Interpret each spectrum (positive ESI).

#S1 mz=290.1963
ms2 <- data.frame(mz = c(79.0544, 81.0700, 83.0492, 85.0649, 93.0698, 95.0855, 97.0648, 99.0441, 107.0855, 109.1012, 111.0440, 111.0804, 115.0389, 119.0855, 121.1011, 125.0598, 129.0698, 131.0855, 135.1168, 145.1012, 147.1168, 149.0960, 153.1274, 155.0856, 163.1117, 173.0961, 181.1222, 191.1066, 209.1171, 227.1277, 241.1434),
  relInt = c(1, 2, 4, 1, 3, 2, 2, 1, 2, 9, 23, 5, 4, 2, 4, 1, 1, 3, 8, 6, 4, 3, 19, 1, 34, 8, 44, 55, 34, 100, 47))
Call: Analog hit: 4-Oxododecanedioic acid | O=C(O)CCCCCCCC(=O)CCC(=O)O | [M+NH4]+ | delta +28.0313 | +C2H4. So [M+NH4]+ of C14H24O5. The link is tentative. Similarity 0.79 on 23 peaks. It comes off at 9.2 min.
Assigned peaks: m/z 227.1277 C12H19O4+; m/z 209.1171 C12H17O3+; m/z 191.1066 C12H15O2+; m/z 181.1222 C11H17O2+; m/z 173.0961 C12H13O+; m/z 163.1117 C11H15O+; m/z 155.0856 C12H11+; m/z 153.1274 C10H17O+; m/z 149.0960 C10H13O+; m/z 147.1168 C11H15+; m/z 145.1012 C11H13+; m/z 135.1168 C10H15+; m/z 129.0698 C10H9+; m/z 125.0598 C7H9O2+; m/z 121.1011 C9H13+; m/z 119.0855 C9H11+; m/z 111.0804 C7H11O+; m/z 111.0440 C6H7O2+; m/z 109.1012 C8H13+; m/z 107.0855 C8H11+; m/z 99.0441 C5H7O2+; m/z 97.0648 C6H9O+; m/z 95.0855 C7H11+; m/z 93.0698 C7H9+; m/z 83.0492 C5H7O+; m/z 79.0544 C6H7+

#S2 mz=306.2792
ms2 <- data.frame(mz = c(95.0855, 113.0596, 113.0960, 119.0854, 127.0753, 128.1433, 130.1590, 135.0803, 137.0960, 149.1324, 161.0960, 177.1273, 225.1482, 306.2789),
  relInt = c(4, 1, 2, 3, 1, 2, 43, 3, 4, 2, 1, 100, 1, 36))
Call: Likely formula C20H35NO ([M+H]+, ion C20H36NO+). Likely class: Benzene and substituted derivatives. Confidence 0.78. It comes off at 9.2 min.
Candidates for C20H35NO [M+H]+, with the chance of each: 2-tert-butyl-6-[(dibutylamino)methyl]-4-methylphenol, CCCCN(CCCC)Cc1cc(C)cc(C(C)(C)C)c1O: 0.34; 2-tert-butyl-4-[(dibutylamino)methyl]-6-methylphenol, CCCCN(CCCC)Cc1cc(C)c(O)c(C(C)(C)C)c1: 0.04; none of these: 0.62
Assigned peaks: m/z 306.2789 precursor; m/z 177.1273 C12H17O+; m/z 137.0960 C9H13O+; m/z 130.1590 C8H20N+; m/z 95.0855 C7H11+

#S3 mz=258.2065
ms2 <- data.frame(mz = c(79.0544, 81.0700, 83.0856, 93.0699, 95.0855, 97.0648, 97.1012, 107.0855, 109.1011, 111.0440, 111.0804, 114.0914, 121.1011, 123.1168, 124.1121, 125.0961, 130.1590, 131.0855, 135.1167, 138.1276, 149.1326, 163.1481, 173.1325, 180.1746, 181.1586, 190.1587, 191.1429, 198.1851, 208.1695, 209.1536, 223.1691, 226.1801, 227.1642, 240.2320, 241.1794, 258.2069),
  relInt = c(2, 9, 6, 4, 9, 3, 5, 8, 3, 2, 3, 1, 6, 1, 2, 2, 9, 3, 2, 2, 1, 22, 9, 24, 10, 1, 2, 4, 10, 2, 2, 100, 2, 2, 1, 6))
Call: The ion is C14H28NO3+. Likely class: Fatty Acyls. Confidence 1.00. It comes off at 9.3 min.
Assigned peaks: m/z 258.2069 precursor; m/z 226.1801 C13H24NO2+; m/z 208.1695 C13H22NO+; m/z 181.1586 C12H21O+; m/z 180.1746 C12H22N+; m/z 173.1325 C13H17+; m/z 163.1481 C12H19+; m/z 130.1590 C8H20N+; m/z 121.1011 C9H13+; m/z 107.0855 C8H11+; m/z 97.1012 C7H13+; m/z 95.0855 C7H11+; m/z 83.0856 C6H11+; m/z 81.0700 C6H9+

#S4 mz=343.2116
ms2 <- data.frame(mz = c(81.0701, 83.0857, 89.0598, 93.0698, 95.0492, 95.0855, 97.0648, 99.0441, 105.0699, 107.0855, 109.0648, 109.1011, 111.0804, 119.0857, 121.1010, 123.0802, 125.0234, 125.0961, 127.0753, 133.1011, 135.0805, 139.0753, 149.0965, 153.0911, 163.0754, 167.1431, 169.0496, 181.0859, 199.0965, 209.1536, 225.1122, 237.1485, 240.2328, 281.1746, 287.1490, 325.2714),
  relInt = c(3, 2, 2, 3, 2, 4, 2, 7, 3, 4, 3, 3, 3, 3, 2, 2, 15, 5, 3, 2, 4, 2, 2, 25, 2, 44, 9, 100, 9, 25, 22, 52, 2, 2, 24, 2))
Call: The ion is C18H31O6+. Confidence 0.97. It comes off at 9.3 min.
Assigned peaks: m/z 287.1490 C14H23O6+; m/z 237.1485 C14H21O3+; m/z 225.1122 C12H17O4+; m/z 209.1536 C13H21O2+; m/z 199.0965 C10H15O4+; m/z 181.0859 C10H13O3+; m/z 169.0496 C8H9O4+; m/z 167.1431 C11H19O+; m/z 153.0911 C9H13O2+; m/z 125.0961 C8H13O+; m/z 125.0234 C6H5O3+; m/z 107.0855 C8H11+; m/z 99.0441 C5H7O2+

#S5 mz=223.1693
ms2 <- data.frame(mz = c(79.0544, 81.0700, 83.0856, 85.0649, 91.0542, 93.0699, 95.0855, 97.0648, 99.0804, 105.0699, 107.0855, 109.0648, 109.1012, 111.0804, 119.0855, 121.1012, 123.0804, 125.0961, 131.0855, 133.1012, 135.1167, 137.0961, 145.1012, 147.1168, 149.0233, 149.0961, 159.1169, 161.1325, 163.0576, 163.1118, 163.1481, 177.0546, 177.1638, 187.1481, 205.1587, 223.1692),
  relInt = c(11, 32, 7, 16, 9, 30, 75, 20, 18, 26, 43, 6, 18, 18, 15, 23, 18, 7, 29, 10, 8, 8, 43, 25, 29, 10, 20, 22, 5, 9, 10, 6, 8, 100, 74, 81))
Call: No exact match. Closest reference: 5-hydroxyculmorin, CC1(C)C(O)CCC2(C)C3C(O)CC2(C)C(O)C31 ([M+H-H2O]+ 237.1849), shifted by -14.0157 (-CH2). Ion formula C14H23O2+. The link is tentative. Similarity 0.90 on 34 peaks. It comes off at 9.3 min.
Assigned peaks: m/z 223.1692 precursor; m/z 205.1587 C14H21O+; m/z 187.1481 C14H19+; m/z 177.1638 C13H21+; m/z 163.1481 C12H19+; m/z 163.1118 C11H15O+; m/z 161.1325 C12H17+; m/z 159.1169 C12H15+; m/z 149.0961 C10H13O+; m/z 147.1168 C11H15+; m/z 145.1012 C11H13+; m/z 137.0961 C9H13O+; m/z 135.1167 C10H15+; m/z 133.1012 C10H13+; m/z 125.0961 C8H13O+; m/z 123.0804 C8H11O+; m/z 121.1012 C9H13+; m/z 119.0855 C9H11+; m/z 111.0804 C7H11O+; m/z 109.1012 C8H13+; m/z 109.0648 C7H9O+; m/z 107.0855 C8H11+; m/z 105.0699 C8H9+; m/z 99.0804 C6H11O+; m/z 97.0648 C6H9O+; m/z 95.0855 C7H11+; m/z 93.0699 C7H9+; m/z 91.0542 C7H7+; m/z 85.0649 C5H9O+; m/z 83.0856 C6H11+; m/z 81.0700 C6H9+; m/z 79.0544 C6H7+

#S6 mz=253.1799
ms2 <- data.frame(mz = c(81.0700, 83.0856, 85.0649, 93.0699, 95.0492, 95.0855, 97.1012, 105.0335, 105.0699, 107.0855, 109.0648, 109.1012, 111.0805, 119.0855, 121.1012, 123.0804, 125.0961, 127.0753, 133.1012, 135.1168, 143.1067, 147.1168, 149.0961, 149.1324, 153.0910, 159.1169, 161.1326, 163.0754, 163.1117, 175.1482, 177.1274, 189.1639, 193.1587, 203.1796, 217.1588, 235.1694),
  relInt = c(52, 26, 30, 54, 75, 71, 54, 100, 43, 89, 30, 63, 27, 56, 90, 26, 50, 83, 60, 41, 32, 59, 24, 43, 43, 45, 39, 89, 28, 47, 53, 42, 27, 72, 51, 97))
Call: Likely formula C15H24O3 ([M+H]+, ion C15H25O3+). Confidence 0.96. It comes off at 9.3 min.
Assigned peaks: m/z 235.1694 C15H23O2+; m/z 217.1588 C15H21O+; m/z 193.1587 C13H21O+; m/z 189.1639 C14H21+; m/z 177.1274 C12H17O+; m/z 175.1482 C13H19+; m/z 163.1117 C11H15O+; m/z 161.1326 C12H17+; m/z 159.1169 C12H15+; m/z 153.0910 C9H13O2+; m/z 149.1324 C11H17+; m/z 149.0961 C10H13O+; m/z 147.1168 C11H15+; m/z 143.1067 C8H15O2+; m/z 135.1168 C10H15+; m/z 133.1012 C10H13+; m/z 127.0753 C7H11O2+; m/z 125.0961 C8H13O+; m/z 123.0804 C8H11O+; m/z 121.1012 C9H13+; m/z 119.0855 C9H11+; m/z 111.0805 C7H11O+; m/z 109.1012 C8H13+; m/z 109.0648 C7H9O+; m/z 107.0855 C8H11+; m/z 105.0699 C8H9+; m/z 105.0335 C7H5O+; m/z 97.1012 C7H13+; m/z 95.0855 C7H11+; m/z 95.0492 C6H7O+; m/z 93.0699 C7H9+; m/z 85.0649 C5H9O+; m/z 83.0856 C6H11+; m/z 81.0700 C6H9+

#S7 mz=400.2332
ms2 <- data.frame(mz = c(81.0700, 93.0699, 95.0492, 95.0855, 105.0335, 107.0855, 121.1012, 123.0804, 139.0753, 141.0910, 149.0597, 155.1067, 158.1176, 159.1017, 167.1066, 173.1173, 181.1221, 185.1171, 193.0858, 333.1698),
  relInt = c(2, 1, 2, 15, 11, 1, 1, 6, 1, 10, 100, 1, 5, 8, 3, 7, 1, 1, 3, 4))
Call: The ion is C20H34NO7+. Confidence 0.98. It comes off at 9.3 min.
Assigned peaks: m/z 333.1698 C19H25O5+; m/z 173.1173 C9H17O3+; m/z 159.1017 C8H15O3+; m/z 158.1176 C8H16NO2+; m/z 149.0597 C9H9O2+; m/z 141.0910 C8H13O2+; m/z 123.0804 C8H11O+; m/z 105.0335 C7H5O+; m/z 95.0855 C7H11+

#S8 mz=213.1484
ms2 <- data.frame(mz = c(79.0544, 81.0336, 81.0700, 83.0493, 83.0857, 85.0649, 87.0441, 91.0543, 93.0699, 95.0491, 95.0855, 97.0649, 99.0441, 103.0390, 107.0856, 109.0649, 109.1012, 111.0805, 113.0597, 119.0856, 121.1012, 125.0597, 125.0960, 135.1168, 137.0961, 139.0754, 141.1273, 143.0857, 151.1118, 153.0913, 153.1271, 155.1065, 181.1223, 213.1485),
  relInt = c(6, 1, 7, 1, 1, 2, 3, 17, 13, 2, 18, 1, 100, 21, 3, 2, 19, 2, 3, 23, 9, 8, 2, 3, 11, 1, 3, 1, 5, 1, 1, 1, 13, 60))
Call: The ion is C12H21O3+. Confidence 1.00. It comes off at 9.3 min.
Assigned peaks: m/z 213.1485 precursor; m/z 181.1223 C11H17O2+; m/z 151.1118 C10H15O+; m/z 137.0961 C9H13O+; m/z 125.0597 C7H9O2+; m/z 121.1012 C9H13+; m/z 119.0856 C9H11+; m/z 109.1012 C8H13+; m/z 103.0390 C4H7O3+; m/z 99.0441 C5H7O2+; m/z 95.0855 C7H11+; m/z 93.0699 C7H9+; m/z 91.0543 C7H7+; m/z 81.0700 C6H9+; m/z 79.0544 C6H7+

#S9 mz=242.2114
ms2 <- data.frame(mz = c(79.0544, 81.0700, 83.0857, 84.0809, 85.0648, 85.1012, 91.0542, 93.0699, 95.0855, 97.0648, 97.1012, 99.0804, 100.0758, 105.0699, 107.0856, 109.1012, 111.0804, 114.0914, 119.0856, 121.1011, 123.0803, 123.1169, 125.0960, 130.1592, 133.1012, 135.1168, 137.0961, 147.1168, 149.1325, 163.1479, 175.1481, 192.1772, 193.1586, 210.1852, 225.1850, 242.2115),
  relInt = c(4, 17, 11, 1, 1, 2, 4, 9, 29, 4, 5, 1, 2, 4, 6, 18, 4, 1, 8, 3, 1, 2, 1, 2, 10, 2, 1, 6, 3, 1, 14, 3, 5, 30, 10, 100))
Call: The ion is C14H28NO2+. Confidence 1.00. It comes off at 9.4 min.
Assigned peaks: m/z 242.2115 precursor; m/z 225.1850 C14H25O2+; m/z 210.1852 C13H24NO+; m/z 193.1586 C13H21O+; m/z 175.1481 C13H19+; m/z 149.1325 C11H17+; m/z 147.1168 C11H15+; m/z 133.1012 C10H13+; m/z 130.1592 C8H20N+; m/z 125.0960 C8H13O+; m/z 123.1169 C9H15+; m/z 121.1011 C9H13+; m/z 119.0856 C9H11+; m/z 114.0914 C6H12NO+; m/z 111.0804 C7H11O+; m/z 109.1012 C8H13+; m/z 107.0856 C8H11+; m/z 105.0699 C8H9+; m/z 100.0758 C5H10NO+; m/z 99.0804 C6H11O+; m/z 97.1012 C7H13+; m/z 97.0648 C6H9O+; m/z 95.0855 C7H11+; m/z 93.0699 C7H9+; m/z 91.0542 C7H7+; m/z 85.1012 C6H13+; m/z 85.0648 C5H9O+; m/z 84.0809 C5H10N+; m/z 83.0857 C6H11+; m/z 81.0700 C6H9+; m/z 79.0544 C6H7+

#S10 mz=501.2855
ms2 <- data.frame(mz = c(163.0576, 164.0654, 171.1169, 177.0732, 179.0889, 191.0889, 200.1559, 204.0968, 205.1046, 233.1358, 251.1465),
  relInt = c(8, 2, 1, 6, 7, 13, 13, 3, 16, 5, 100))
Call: Not annotated. It comes off at 9.4 min.

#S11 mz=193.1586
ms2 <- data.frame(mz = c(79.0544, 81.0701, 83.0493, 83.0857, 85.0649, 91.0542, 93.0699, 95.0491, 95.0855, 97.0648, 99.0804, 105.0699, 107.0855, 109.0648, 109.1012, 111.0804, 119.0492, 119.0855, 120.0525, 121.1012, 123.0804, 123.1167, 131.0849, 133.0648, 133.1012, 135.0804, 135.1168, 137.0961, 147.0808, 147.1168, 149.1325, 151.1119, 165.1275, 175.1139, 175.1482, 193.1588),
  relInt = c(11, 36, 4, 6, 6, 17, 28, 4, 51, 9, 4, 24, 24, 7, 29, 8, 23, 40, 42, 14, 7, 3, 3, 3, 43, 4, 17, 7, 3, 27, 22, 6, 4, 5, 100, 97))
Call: The ion is C13H21O+. May be an in-source fragment. Confidence 1.00. It comes off at 9.4 min.
Assigned peaks: m/z 193.1588 precursor; m/z 175.1482 C13H19+; m/z 151.1119 C10H15O+; m/z 149.1325 C11H17+; m/z 147.1168 C11H15+; m/z 137.0961 C9H13O+; m/z 135.1168 C10H15+; m/z 133.1012 C10H13+; m/z 123.0804 C8H11O+; m/z 121.1012 C9H13+; m/z 119.0855 C9H11+; m/z 111.0804 C7H11O+; m/z 109.1012 C8H13+; m/z 109.0648 C7H9O+; m/z 107.0855 C8H11+; m/z 105.0699 C8H9+; m/z 99.0804 C6H11O+; m/z 97.0648 C6H9O+; m/z 95.0855 C7H11+; m/z 95.0491 C6H7O+; m/z 93.0699 C7H9+; m/z 91.0542 C7H7+; m/z 85.0649 C5H9O+; m/z 83.0857 C6H11+; m/z 81.0701 C6H9+; m/z 79.0544 C6H7+

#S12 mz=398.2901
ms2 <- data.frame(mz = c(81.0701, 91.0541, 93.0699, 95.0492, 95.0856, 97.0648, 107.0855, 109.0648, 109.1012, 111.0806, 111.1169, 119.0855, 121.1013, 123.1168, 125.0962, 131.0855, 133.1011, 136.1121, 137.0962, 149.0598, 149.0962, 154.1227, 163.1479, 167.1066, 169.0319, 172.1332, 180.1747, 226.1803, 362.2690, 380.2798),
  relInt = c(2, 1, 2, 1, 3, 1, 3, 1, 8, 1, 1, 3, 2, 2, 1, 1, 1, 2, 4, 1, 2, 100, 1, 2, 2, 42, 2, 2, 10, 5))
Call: Likely formula C22H39NO5 ([M+H]+, ion C22H40NO5+). Likely class: Fatty Acyls. Confidence 0.99. It comes off at 9.5 min.
Candidates for C22H39NO5 [M+H]+, with the chance of each: O=C(O)CCCCCCCCCCCC(=O)NCC1(CC(=O)O)CCCCC1 (in silico): 0.10; none of these: 0.90
Assigned peaks: m/z 380.2798 C22H38NO4+; m/z 362.2690 C22H36NO3+; m/z 172.1332 C9H18NO2+; m/z 154.1227 C9H16NO+; m/z 109.1012 C8H13+

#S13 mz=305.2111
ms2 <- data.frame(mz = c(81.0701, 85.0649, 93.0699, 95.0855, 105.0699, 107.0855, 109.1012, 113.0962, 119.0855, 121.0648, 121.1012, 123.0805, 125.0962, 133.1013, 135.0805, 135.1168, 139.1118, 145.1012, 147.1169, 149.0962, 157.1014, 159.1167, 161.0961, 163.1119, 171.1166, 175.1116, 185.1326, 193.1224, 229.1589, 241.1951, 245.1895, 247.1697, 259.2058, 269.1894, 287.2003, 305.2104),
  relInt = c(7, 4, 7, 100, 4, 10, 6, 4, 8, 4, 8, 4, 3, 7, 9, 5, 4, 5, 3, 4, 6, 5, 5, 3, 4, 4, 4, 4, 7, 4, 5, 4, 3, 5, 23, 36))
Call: The ion is C19H29O3+. Confidence 1.00. It comes off at 9.5 min.
Assigned peaks: m/z 305.2104 precursor; m/z 287.2003 C19H27O2+; m/z 269.1894 C19H25O+; m/z 245.1895 C17H25O+; m/z 229.1589 C16H21O+; m/z 193.1224 C12H17O2+; m/z 185.1326 C14H17+; m/z 175.1116 C12H15O+; m/z 161.0961 C11H13O+; m/z 159.1167 C12H15+; m/z 157.1014 C12H13+; m/z 145.1012 C11H13+; m/z 135.1168 C10H15+; m/z 135.0805 C9H11O+; m/z 133.1013 C10H13+; m/z 123.0805 C8H11O+; m/z 121.1012 C9H13+; m/z 119.0855 C9H11+; m/z 113.0962 C7H13O+; m/z 109.1012 C8H13+; m/z 107.0855 C8H11+; m/z 105.0699 C8H9+; m/z 95.0855 C7H11+; m/z 93.0699 C7H9+; m/z 81.0701 C6H9+

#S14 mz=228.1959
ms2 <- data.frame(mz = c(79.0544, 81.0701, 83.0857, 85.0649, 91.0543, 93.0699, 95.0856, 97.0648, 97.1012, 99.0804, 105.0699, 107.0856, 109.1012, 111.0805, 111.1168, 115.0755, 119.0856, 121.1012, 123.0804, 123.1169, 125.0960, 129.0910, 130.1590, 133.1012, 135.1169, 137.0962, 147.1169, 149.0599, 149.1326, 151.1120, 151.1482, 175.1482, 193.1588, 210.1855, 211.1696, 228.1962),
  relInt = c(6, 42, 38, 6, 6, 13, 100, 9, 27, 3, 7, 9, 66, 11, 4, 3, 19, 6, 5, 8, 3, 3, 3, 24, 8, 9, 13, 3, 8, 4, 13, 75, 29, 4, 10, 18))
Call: The ion is C13H26NO2+. Likely class: Fatty Acyls. Confidence 1.00. It comes off at 9.5 min.
Assigned peaks: m/z 228.1962 precursor; m/z 211.1696 C13H23O2+; m/z 210.1855 C13H24NO+; m/z 193.1588 C13H21O+; m/z 175.1482 C13H19+; m/z 151.1482 C11H19+; m/z 151.1120 C10H15O+; m/z 149.1326 C11H17+; m/z 147.1169 C11H15+; m/z 135.1169 C10H15+; m/z 133.1012 C10H13+; m/z 123.1169 C9H15+; m/z 123.0804 C8H11O+; m/z 121.1012 C9H13+; m/z 119.0856 C9H11+; m/z 111.1168 C8H15+; m/z 111.0805 C7H11O+; m/z 109.1012 C8H13+; m/z 107.0856 C8H11+; m/z 105.0699 C8H9+; m/z 97.1012 C7H13+; m/z 97.0648 C6H9O+; m/z 95.0856 C7H11+; m/z 93.0699 C7H9+; m/z 91.0543 C7H7+; m/z 85.0649 C5H9O+; m/z 83.0857 C6H11+; m/z 81.0701 C6H9+; m/z 79.0544 C6H7+

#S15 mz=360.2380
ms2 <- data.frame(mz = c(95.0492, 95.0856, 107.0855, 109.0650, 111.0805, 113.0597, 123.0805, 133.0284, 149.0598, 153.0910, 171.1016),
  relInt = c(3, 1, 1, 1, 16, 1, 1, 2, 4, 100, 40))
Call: Best ion formula, uncertain: C18H34NO6+. Confidence 0.86. It comes off at 9.5 min.
Assigned peaks: m/z 171.1016 C9H15O3+; m/z 153.0910 C9H13O2+; m/z 111.0805 C7H11O+

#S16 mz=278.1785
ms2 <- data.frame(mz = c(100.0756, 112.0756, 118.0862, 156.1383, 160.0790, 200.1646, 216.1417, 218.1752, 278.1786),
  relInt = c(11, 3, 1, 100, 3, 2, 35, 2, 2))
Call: Likely formula C13H27NO3S ([M+H]+, ion C13H28NO3S+). Confidence 0.74. It comes off at 9.5 min.
Candidates for C13H27NO3S [M+H]+, with the chance of each: CCCCN(CCCC)C(=O)SCCOCCO (in silico): 0.12; none of these: 0.88
Assigned peaks: m/z 278.1786 precursor; m/z 216.1417 C11H22NOS+; m/z 156.1383 C9H18NO+; m/z 100.0756 C5H10NO+

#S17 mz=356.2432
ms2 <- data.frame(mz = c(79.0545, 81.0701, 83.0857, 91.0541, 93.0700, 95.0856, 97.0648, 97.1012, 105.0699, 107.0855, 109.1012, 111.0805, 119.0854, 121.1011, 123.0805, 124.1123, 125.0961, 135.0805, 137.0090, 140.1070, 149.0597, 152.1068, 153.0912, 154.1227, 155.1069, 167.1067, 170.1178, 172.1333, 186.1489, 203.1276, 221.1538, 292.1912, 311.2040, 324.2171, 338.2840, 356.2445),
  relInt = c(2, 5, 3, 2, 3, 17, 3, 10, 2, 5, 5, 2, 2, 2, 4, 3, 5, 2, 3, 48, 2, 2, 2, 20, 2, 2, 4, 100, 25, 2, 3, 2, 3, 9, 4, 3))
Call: Likely formula C19H33NO5 ([M+H]+, ion C19H34NO5+). Confidence 0.91. It comes off at 9.5 min.
Assigned peaks: m/z 356.2445 precursor; m/z 324.2171 C18H30NO4+; m/z 186.1489 C10H20NO2+; m/z 172.1333 C9H18NO2+; m/z 154.1227 C9H16NO+; m/z 140.1070 C8H14NO+; m/z 125.0961 C8H13O+; m/z 109.1012 C8H13+; m/z 107.0855 C8H11+; m/z 97.1012 C7H13+; m/z 95.0856 C7H11+; m/z 81.0701 C6H9+

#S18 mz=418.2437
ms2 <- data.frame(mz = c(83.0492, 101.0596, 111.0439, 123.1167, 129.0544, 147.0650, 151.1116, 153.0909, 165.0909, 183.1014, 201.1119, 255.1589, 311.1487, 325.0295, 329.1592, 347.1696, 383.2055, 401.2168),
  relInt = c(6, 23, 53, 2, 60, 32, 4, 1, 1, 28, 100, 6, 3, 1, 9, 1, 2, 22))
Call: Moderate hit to (AA-BD)2 cylic, O=C1CCCCC(=O)OCCCCOC(=O)CCCCC(=O)OCCCCO1; C20H32O8 as [M+NH4]+. The formula is firmer than the structure. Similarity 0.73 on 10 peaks. It comes off at 9.6 min.
Assigned peaks: m/z 401.2168 C20H33O8+; m/z 255.1589 C14H23O4+; m/z 201.1119 C10H17O4+; m/z 183.1014 C10H15O3+; m/z 147.0650 C6H11O4+; m/z 129.0544 C6H9O3+; m/z 111.0439 C6H7O2+; m/z 101.0596 C5H9O2+; m/z 83.0492 C5H7O+

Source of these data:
Source given for the study: environmental samples
Mass spectrometer: Q Exactive
Study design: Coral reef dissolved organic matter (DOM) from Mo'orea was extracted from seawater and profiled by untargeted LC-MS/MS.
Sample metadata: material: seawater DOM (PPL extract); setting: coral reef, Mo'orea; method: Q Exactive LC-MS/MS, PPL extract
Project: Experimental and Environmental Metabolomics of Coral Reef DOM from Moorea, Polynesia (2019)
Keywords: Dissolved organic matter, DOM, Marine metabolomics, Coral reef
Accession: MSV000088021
